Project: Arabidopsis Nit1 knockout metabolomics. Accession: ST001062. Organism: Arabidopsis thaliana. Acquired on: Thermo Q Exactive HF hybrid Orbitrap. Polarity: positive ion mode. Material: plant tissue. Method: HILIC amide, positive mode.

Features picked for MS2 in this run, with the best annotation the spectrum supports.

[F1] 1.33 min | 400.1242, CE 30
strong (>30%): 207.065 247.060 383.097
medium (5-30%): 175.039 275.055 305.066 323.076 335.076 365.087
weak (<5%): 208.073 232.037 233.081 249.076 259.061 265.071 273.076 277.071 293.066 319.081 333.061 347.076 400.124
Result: C17H22NO10+; most likely C17H18O10 as [M+NH4]+. No structure assigned.

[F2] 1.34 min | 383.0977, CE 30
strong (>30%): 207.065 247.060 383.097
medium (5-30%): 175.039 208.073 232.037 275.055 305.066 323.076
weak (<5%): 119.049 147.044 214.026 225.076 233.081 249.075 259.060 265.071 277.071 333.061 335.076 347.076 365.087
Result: The ion is C17H19O10+.

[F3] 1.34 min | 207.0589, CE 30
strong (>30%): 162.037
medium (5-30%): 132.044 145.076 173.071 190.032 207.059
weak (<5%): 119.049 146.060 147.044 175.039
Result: C10H11N2OS+; most likely C10H10N2OS as [M+H]+. No structure assigned.

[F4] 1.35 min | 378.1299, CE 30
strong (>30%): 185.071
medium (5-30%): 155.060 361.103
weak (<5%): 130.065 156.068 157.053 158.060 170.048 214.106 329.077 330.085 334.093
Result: The ion is C17H20N3O7+.

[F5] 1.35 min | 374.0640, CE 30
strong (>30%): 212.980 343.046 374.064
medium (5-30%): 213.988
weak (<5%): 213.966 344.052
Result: The ion is C16H17KNO7+. Another ion of the same compound would help confirm this.

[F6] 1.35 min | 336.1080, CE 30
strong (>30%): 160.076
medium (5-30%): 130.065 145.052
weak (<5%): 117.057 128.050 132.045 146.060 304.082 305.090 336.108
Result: The ion is C16H18NO7+.

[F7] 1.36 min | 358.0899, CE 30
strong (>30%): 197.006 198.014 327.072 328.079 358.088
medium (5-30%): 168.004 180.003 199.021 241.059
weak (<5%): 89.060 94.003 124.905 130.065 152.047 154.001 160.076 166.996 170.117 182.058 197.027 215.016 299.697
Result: The ion is C16H17NNaO7+. Another ion of the same compound would help confirm this.

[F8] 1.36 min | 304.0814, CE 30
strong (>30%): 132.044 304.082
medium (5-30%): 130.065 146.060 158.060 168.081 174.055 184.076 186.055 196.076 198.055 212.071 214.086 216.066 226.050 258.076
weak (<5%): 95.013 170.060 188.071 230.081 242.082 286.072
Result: The ion is C15H14NO6+.

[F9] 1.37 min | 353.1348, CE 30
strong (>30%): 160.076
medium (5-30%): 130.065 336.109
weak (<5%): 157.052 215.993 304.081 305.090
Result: The ion is C16H21N2O7+.

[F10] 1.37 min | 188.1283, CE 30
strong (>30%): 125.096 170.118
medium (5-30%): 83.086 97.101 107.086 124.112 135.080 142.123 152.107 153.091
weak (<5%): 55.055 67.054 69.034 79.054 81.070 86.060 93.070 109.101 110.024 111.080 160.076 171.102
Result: C9H18NO3+; most likely C9H17NO3 as [M+H]+. No structure assigned. Likely class: Fatty Acyls.
Candidates for C9H17NO3 [M+H]+, with the chance of each: 9-amino-9-oxononanoic acid, NC(=O)CCCCCCCC(=O)O 35%; 8-amino-7-oxononanoic acid, CC(N)C(=O)CCCCCC(=O)O 7%; 8-amino-2-methyl-8-oxooctanoic acid, CC(CCCCCC(N)=O)C(=O)O 5%; none of these 53%

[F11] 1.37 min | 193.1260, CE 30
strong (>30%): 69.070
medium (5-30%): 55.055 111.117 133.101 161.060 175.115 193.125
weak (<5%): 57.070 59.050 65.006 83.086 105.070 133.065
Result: C9H21O2S+; most likely C9H20O2S as [M+H]+. No structure assigned.
Candidates for C9H20O2S [M+H]+, with the chance of each: C[S+]([O-])CCCCCCCCO (in silico) 9%; CCCCCC(O)CC[S+](C)[O-] (in silico) 4%; none of these 87%

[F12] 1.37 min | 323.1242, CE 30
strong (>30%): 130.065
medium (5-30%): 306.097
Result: Fragments: 306.097 C15H16NO6+, 130.065 C9H8N+. The ion is C15H19N2O6+.
Candidates for C15H15NO6 [M+NH4]+, with the chance of each: O=C1OC2C(O)COC2(O)C1(O)Cc1c[nH]c2ccccc12 18%; O=C1OC2C(O)COC2(OCc2c[nH]c3ccccc23)C1O 6%; none of these 76%
